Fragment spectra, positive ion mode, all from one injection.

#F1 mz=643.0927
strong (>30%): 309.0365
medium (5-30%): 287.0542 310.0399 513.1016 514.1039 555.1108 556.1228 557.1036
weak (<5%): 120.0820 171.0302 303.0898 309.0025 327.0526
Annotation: C27H24NaO17+; most likely C27H24O17 as [M+Na]+. No structure assigned. Class: Flavonoids. Confidence 0.98. Observed at 2.4 min.
Annotated peaks: 309.0365 = C15H10NaO6+

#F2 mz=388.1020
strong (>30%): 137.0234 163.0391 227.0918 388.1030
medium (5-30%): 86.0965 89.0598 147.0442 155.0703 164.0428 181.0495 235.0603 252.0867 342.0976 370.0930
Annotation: C19H18NO8+; most likely C19H17NO8 as [M+H]+. No structure assigned. Confidence 0.96. Observed at 1.8 min.
Annotated peaks: 89.0598 = C4H9O2+; 137.0234 = C7H5O3+; 147.0442 = C9H7O2+; 155.0703 = C8H11O3+; 163.0391 = C9H7O3+; 181.0495 = C9H9O4+; 235.0603 = C12H11O5+; 252.0867 = C12H14NO5+; 342.0976 = C18H16NO6+; 370.0930 = C19H16NO7+; 388.1030 = C19H18NO8+ (precursor)

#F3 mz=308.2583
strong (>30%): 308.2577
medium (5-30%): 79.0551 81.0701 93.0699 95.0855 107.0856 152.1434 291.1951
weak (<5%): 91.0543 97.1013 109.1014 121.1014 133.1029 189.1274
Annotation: Ion formula C19H34NO2+; adduct and structure open. Confidence 0.98. Observed at 4.3 min.
Annotated peaks: 79.0551 = C6H7+; 81.0701 = C6H9+; 91.0543 = C7H7+; 93.0699 = C7H9+; 95.0855 = C7H11+; 97.1013 = C7H13+; 107.0856 = C8H11+; 109.1014 = C8H13+; 121.1014 = C9H13+; 152.1434 = C10H18N+; 308.2577 = C19H34NO2+ (precursor)

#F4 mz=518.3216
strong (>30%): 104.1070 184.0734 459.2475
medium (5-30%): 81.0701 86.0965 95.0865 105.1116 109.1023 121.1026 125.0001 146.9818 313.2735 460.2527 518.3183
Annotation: Ion formula C24H50NNaO7P+; adduct and structure open. Confidence 1.00. Observed at 5.2 min.
Annotated peaks: 81.0701 = C6H9+; 86.0965 = C5H12N+; 95.0865 = C7H11+; 104.1070 = C5H14NO+; 146.9818 = C2H5NaO4P+; 313.2735 = C19H37O3+; 459.2475 = C21H41NaO7P+; 518.3183 = C24H50NNaO7P+ (precursor)

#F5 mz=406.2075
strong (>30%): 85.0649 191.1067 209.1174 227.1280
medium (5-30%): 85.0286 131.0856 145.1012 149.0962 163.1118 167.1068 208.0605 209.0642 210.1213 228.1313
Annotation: Ion formula C18H32NO9+; adduct and structure open. Confidence 0.91. Observed at 2.0 min.
Annotated peaks: 85.0286 = C4H5O2+; 85.0649 = C5H9O+; 131.0856 = C10H11+; 145.1012 = C11H13+; 149.0962 = C10H13O+; 163.1118 = C11H15O+; 167.1068 = C10H15O2+; 191.1067 = C12H15O2+; 208.0605 = C10H10NO4+; 209.1174 = C12H17O3+; 227.1280 = C12H19O4+

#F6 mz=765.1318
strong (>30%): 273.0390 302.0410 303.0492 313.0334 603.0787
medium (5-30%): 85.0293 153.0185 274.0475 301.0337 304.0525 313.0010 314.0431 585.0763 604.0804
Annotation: C36H29O19+; most likely C36H28O19 as [M+H]+. No structure assigned. Class: Flavonoids. Confidence 0.94. Observed at 3.4 min.
Chance of each structure for C36H28O19 [M+H]+: 0.06 O=C1c2c(O)cc(O)cc2OC2(c3ccc(OC4OC(CO)C(O)C(O)C4O)c(O)c3)Oc3ccc(-c4oc5cc(O)cc(O)c5c(=O)c4O)cc3OC12O; 0.05 O=C1c2c(O)cc(O)cc2OC2(c3ccc(O)c(O)c3)OC12c1c(O)cc(O)c2c(=O)c(O)c(-c3ccc(OC4OC(CO)C(O)C(O)C4O)c(O)c3)oc12; 0.03 O=C1c2c(O)cc(O)cc2OC2(c3ccc(O)c(O)c3)Oc3ccc(-c4oc5cc(O)cc(O)c5c(=O)c4OC4OC(CO)C(O)C(O)C4O)cc3OC12O (in silico); 0.86 not listed
Annotated peaks: 85.0293 = C4H5O2+; 153.0185 = C7H5O4+; 273.0390 = C14H9O6+; 274.0475 = C14H10O6+•; 301.0337 = C15H9O7+; 302.0410 = C15H10O7+•; 303.0492 = C15H11O7+; 313.0334 = C16H9O7+; 314.0431 = C16H10O7+•; 585.0763 = C23H21O18+; 603.0787 = C30H19O14+

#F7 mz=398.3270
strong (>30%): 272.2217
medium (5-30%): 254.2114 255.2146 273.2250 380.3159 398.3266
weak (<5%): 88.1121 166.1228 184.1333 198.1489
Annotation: Best ion formula, uncertain: C23H44NO4+. Confidence 0.86. Observed at 4.2 min.
Annotated peaks: 198.1489 = C11H20NO2+; 254.2114 = C15H28NO2+; 272.2217 = C15H30NO3+; 380.3159 = C23H42NO3+; 398.3266 = C23H44NO4+ (precursor)

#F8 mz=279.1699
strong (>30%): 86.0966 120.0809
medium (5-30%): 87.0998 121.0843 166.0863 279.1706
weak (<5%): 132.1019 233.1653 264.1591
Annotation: Neutral formula C15H22N2O3 ([M+H]+); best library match H-Leu-Phe-OH, SMILES CC(C)CC(N)C(=O)NC(Cc1ccccc1)C(=O)O. The spectrum does not separate it from H-Phe-Leu-OH (CC(C)CC(NC(=O)C(N)Cc1ccccc1)C(=O)O). Observed at 2.3 min.
Annotated peaks: 86.0966 = C5H12N+; 120.0809 = C8H10N+; 166.0863 = C9H12NO2+; 279.1706 = C15H23N2O3+ (precursor)

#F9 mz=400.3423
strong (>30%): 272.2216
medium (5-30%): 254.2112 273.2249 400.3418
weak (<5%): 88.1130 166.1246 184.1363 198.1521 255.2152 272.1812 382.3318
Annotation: Ion formula C23H46NO4+; adduct and structure open. Confidence 0.97. Observed at 4.4 min.
Annotated peaks: 254.2112 = C15H28NO2+; 272.2216 = C15H30NO3+; 382.3318 = C23H44NO3+; 400.3418 = C23H46NO4+ (precursor)

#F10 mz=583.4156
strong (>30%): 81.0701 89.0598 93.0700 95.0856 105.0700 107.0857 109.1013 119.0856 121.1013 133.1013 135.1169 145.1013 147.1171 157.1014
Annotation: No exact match. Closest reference: Astaxanthin, CC(C=CC=C(C)C=CC1C(C)C(=O)C(=O)CC1(C)C)=CC=CC=C(C)C=CC=C(C)C=CC1C(C)C(=O)C(=O)CC1(C)C ([M+H]+ 597.3938), shifted by -13.9793 (+H2 -O). (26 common, 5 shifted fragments) Ion C40H55O3+, neutral C40H54O3. The link is tentative. Observed at 5.6 min.
Annotated peaks: 81.0701 = C6H9+; 93.0700 = C7H9+; 95.0856 = C7H11+; 105.0700 = C8H9+; 107.0857 = C8H11+; 109.1013 = C8H13+; 119.0856 = C9H11+; 121.1013 = C9H13+; 133.1013 = C10H13+; 135.1169 = C10H15+; 145.1013 = C11H13+; 147.1171 = C11H15+; 157.1014 = C12H13+

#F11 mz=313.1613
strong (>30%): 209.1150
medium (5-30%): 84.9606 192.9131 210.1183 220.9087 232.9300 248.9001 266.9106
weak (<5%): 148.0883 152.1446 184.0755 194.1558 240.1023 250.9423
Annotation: Unknown. Observed at 4.1 min.

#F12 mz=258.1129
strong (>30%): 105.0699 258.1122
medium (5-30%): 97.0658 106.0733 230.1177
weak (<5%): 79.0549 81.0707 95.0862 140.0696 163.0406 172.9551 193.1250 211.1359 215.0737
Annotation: Ion formula C15H16NO3+; adduct and structure open. Confidence 0.94. Observed at 3.1 min.
Annotated peaks: 97.0658 = C6H9O+; 105.0699 = C8H9+; 230.1177 = C14H16NO2+; 258.1122 = C15H16NO3+ (precursor)

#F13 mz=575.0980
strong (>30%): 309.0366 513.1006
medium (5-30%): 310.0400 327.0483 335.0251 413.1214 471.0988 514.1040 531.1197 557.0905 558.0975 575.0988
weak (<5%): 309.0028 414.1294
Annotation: C24H24NaO15+; most likely C24H24O15 as [M+Na]+. No structure assigned. Confidence 0.92. Observed at 2.2 min.
Annotated peaks: 309.0366 = C15H10NaO6+; 335.0251 = C11H11O12+; 513.1006 = C23H22NaO12+; 557.0905 = C24H22NaO14+; 558.0975 = C24H23NaO14+•; 575.0988 = C24H24NaO15+ (precursor)

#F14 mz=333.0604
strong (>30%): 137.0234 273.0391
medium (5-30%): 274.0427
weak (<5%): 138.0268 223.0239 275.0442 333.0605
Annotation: C16H13O8+; most likely C16H12O8 as [M+H]+. No structure assigned. Confidence 0.93. Observed at 2.9 min.
Chance of each structure for C16H12O8 [M+H]+: 0.13 COC(=O)C12Oc3cccc(O)c3C(=O)C1=C(O)OC=C(C)C2=O; 0.04 COC1(C(=O)c2ccc(O)c(O)c2)Oc2cc(O)cc(O)c2C1=O; 0.03 Xanthepinone, COC(=O)C1(O)C(=O)C(C)=COc2oc3cccc(O)c3c(=O)c21; 0.80 not listed
Annotated peaks: 137.0234 = C7H5O3+; 273.0391 = C14H9O6+; 333.0605 = C16H13O8+ (precursor)

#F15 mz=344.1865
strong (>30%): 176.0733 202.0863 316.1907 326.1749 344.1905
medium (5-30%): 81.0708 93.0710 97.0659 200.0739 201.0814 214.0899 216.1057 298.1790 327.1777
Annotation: Ion formula C20H26NO4+; adduct and structure open. Confidence 0.98. Observed at 4.0 min.
Annotated peaks: 81.0708 = C6H9+; 202.0863 = C12H12NO2+; 298.1790 = C19H24NO2+; 316.1907 = C19H26NO3+; 326.1749 = C20H24NO3+

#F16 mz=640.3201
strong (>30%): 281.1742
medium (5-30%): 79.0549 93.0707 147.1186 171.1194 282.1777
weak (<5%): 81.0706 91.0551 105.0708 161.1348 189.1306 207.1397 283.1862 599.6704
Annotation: C28H50NO15+; most likely C28H46O15 as [M+NH4]+. No structure assigned. Confidence 0.97. Observed at 3.1 min.
Annotated peaks: 79.0549 = C6H7+; 81.0706 = C6H9+; 93.0707 = C7H9+; 105.0708 = C8H9+; 281.1742 = C16H25O4+

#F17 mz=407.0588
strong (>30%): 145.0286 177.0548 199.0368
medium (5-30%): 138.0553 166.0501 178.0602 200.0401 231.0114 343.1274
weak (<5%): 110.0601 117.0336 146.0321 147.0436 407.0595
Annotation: C16H16NaO11+; most likely C16H16O11 as [M+Na]+. No structure assigned. Confidence 0.98. Observed at 2.1 min.
Chance of each structure for C16H16O11 [M+Na]+: 0.45 2-Feruloylhydroxycitric acid, COc1cc(C=CC(=O)OC(C(=O)O)C(O)(CC(=O)O)C(=O)O)ccc1O; 0.55 not listed
Annotated peaks: 117.0336 = C8H5O+; 145.0286 = C9H5O2+; 177.0548 = C10H9O3+; 199.0368 = C10H8NaO3+; 231.0114 = C6H8NaO8+; 407.0595 = C16H16NaO11+ (precursor)

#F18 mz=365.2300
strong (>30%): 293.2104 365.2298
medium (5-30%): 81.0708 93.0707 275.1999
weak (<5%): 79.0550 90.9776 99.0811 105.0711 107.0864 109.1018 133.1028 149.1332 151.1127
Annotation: C19H34NaO5+; most likely C19H34O5 as [M+Na]+. No structure assigned. This ion alone may not settle the call. Confidence 0.90. Observed at 4.3 min.
Annotated peaks: 79.0550 = C6H7+; 81.0708 = C6H9+; 93.0707 = C7H9+; 99.0811 = C6H11O+; 107.0864 = C8H11+; 109.1018 = C8H13+; 149.1332 = C11H17+; 151.1127 = C10H15O+; 365.2298 = C19H34NaO5+ (precursor)

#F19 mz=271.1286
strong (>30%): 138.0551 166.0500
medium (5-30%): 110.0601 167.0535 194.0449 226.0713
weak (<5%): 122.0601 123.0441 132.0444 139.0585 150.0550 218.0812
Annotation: Best ion formula, uncertain: C12H19N2O5+. Confidence 0.52. Observed at 1.9 min.
Chance of each structure for C12H15NO5 [M+NH4]+: 0.11 CCOC1Oc2cc(OC)ccc2N(OC)C1=O (in silico); 0.89 not listed
Annotated peaks: 110.0601 = C6H8NO+; 122.0601 = C7H8NO+; 138.0551 = C7H8NO2+; 166.0500 = C8H8NO3+; 194.0449 = C9H8NO4+; 226.0713 = C10H12NO5+

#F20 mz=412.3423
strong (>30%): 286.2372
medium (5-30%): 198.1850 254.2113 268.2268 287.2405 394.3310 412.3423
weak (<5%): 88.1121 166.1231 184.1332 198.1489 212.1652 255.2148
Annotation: Best ion formula, uncertain: C24H46NO4+. Confidence 0.83. Observed at 4.8 min.
Annotated peaks: 198.1850 = C12H24NO+; 254.2113 = C15H28NO2+; 268.2268 = C16H30NO2+; 286.2372 = C16H32NO3+; 394.3310 = C24H44NO3+; 412.3423 = C24H46NO4+ (precursor)

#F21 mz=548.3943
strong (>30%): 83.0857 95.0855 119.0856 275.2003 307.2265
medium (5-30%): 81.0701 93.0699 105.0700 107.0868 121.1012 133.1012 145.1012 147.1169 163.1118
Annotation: Ion formula C32H54NO6+; adduct and structure open. Confidence 0.90. Observed at 5.7 min.
Annotated peaks: 81.0701 = C6H9+; 83.0857 = C6H11+; 93.0699 = C7H9+; 95.0855 = C7H11+; 105.0700 = C8H9+; 119.0856 = C9H11+; 121.1012 = C9H13+; 133.1012 = C10H13+; 145.1012 = C11H13+; 147.1169 = C11H15+; 163.1118 = C11H15O+; 275.2003 = C18H27O2+; 307.2265 = C19H31O3+

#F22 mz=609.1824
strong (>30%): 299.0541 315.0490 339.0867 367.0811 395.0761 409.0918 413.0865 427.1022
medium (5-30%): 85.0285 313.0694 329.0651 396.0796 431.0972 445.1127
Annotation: [M+H]+ of C28H32O15. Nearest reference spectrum Diosmin, COc1ccc(-c2cc(=O)c3c(O)cc(OC4OC(COC5OC(C)C(O)C(O)C5O)C(O)C(O)C4O)cc3o2)cc1O; the fit is partial, so an isomer is as likely. (Phenylpropanoids and polyketides > Flavonoids). Observed at 3.0 min.
Annotated peaks: 329.0651 = C17H13O7+; 339.0867 = C19H15O6+; 367.0811 = C20H15O7+; 413.0865 = C21H17O9+; 431.0972 = C21H19O10+; 445.1127 = C22H21O10+

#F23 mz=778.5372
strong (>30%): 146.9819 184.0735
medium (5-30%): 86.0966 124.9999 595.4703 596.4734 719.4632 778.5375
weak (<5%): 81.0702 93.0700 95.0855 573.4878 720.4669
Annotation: Ion formula C42H78NNaO8P+; adduct and structure open. Confidence 0.97. Observed at 5.5 min.
Annotated peaks: 86.0966 = C5H12N+; 146.9819 = C2H5NaO4P+; 719.4632 = C39H69NaO8P+; 778.5375 = C42H78NNaO8P+ (precursor)

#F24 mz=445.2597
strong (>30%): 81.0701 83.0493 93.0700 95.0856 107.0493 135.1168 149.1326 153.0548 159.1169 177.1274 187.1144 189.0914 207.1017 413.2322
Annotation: Ion formula C26H37O6+; adduct and structure open. Confidence 0.94. Observed at 5.3 min.
Annotated peaks: 81.0701 = C6H9+; 83.0493 = C5H7O+; 93.0700 = C7H9+; 95.0856 = C7H11+; 107.0493 = C7H7O+; 135.1168 = C10H15+; 149.1326 = C11H17+; 153.0548 = C8H9O3+; 159.1169 = C12H15+; 177.1274 = C12H17O+; 189.0914 = C12H13O2+; 207.1017 = C12H15O3+; 413.2322 = C25H33O5+

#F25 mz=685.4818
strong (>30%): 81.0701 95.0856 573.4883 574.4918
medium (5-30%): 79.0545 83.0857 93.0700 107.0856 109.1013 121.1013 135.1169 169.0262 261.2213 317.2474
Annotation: C38H70O8P+; most likely C38H69O8P as [M+H]+. No structure assigned. Confidence 0.98. Observed at 5.5 min.
Chance of each structure for C38H69O8P [M+H]+: 0.30 CCC=CCC=CCC=CCCCCCCCC(=O)OC(COC(=O)CCCCCCCCCCCCCCC)COP(=O)(O)OC; 0.05 CCC=CCC=CCC=CCCCCCCCC(=O)OCC(COP(=O)(O)OC)OC(=O)CCCCCCCCCCCCCCC (in silico); 0.65 not listed
Annotated peaks: 79.0545 = C6H7+; 81.0701 = C6H9+; 83.0857 = C6H11+; 93.0700 = C7H9+; 95.0856 = C7H11+; 107.0856 = C8H11+; 109.1013 = C8H13+; 121.1013 = C9H13+; 135.1169 = C10H15+; 169.0262 = C4H10O5P+; 261.2213 = C18H29O+; 317.2474 = C21H33O2+; 573.4883 = C37H65O4+

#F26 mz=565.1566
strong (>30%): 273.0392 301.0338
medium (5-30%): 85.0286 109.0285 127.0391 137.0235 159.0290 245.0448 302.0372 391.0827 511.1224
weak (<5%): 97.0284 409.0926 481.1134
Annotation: C26H29O14+; most likely C26H28O14 as [M+H]+. No structure assigned. Confidence 0.96. Observed at 2.6 min.
Annotated peaks: 85.0286 = C4H5O2+; 97.0284 = C5H5O2+; 109.0285 = C6H5O2+; 127.0391 = C6H7O3+; 137.0235 = C7H5O3+; 159.0290 = C6H7O5+; 245.0448 = C13H9O5+; 273.0392 = C14H9O6+; 301.0338 = C15H9O7+; 481.1134 = C25H21O10+; 511.1224 = C26H23O11+

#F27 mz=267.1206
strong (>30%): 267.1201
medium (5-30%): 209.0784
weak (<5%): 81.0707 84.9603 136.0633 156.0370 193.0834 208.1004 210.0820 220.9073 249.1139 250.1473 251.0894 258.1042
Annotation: C12H20NaO5+; most likely C12H20O5 as [M+Na]+. No structure assigned. Confidence 0.91. Observed at 2.8 min.
Annotated peaks: 81.0707 = C6H9+; 193.0834 = C9H14NaO3+; 209.0784 = C9H14NaO4+; 251.0894 = C11H16NaO5+; 267.1201 = C12H20NaO5+ (precursor)

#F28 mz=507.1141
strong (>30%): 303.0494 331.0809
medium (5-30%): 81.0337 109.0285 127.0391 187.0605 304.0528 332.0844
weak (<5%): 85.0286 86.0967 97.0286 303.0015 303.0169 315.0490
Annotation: [M+H]+ of C23H22O13. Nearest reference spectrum Quercetin-3-O-glucosyl-6''-acetate, CC(=O)OCC1OC(Oc2c(-c3ccc(O)c(O)c3)oc3cc(O)cc(O)c3c2=O)C(O)C(O)C1O; the fit is partial, so an isomer is as likely. Observed at 2.8 min.
Annotated peaks: 81.0337 = C5H5O+; 85.0286 = C4H5O2+; 97.0286 = C5H5O2+; 109.0285 = C6H5O2+; 127.0391 = C6H7O3+; 187.0605 = C8H11O5+; 303.0494 = C15H11O7+

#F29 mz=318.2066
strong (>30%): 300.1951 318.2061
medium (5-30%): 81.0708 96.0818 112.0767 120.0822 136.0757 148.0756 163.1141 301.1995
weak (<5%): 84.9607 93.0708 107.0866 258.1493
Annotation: Ion formula C19H28NO3+; adduct and structure open. Confidence 1.00. Observed at 4.1 min.
Annotated peaks: 81.0708 = C6H9+; 93.0708 = C7H9+; 96.0818 = C6H10N+; 112.0767 = C6H10NO+; 136.0757 = C8H10NO+; 148.0756 = C9H10NO+; 258.1493 = C16H20NO2+; 300.1951 = C19H26NO2+; 318.2061 = C19H28NO3+ (precursor)

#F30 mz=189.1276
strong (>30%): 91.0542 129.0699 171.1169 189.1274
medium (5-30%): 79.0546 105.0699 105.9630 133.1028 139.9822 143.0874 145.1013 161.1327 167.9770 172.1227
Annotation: Ion formula C13H17O+; adduct and structure open. Confidence 1.00. Observed at 4.3 min.
Annotated peaks: 79.0546 = C6H7+; 91.0542 = C7H7+; 105.0699 = C8H9+; 129.0699 = C10H9+; 145.1013 = C11H13+; 161.1327 = C12H17+; 171.1169 = C13H15+; 189.1274 = C13H17O+ (precursor)

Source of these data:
Organism: Zea mays with Bacillus subtilis
Acquired on: Q-Exactive
Preparation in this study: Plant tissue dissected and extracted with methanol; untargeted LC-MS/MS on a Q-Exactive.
Study design: Corn tissue was incubated with Bacillus subtilis and compared with untreated control corn. Plant tissues were dissected and extracted with methanol for untargeted LC-MS/MS profiling, with samples arranged in multi-well plates.
Treatment: Bacillus subtilis inoculation
Material: corn plant tissue
Extract: methanol
Project: Corn-Bacillus Interaction V
Repository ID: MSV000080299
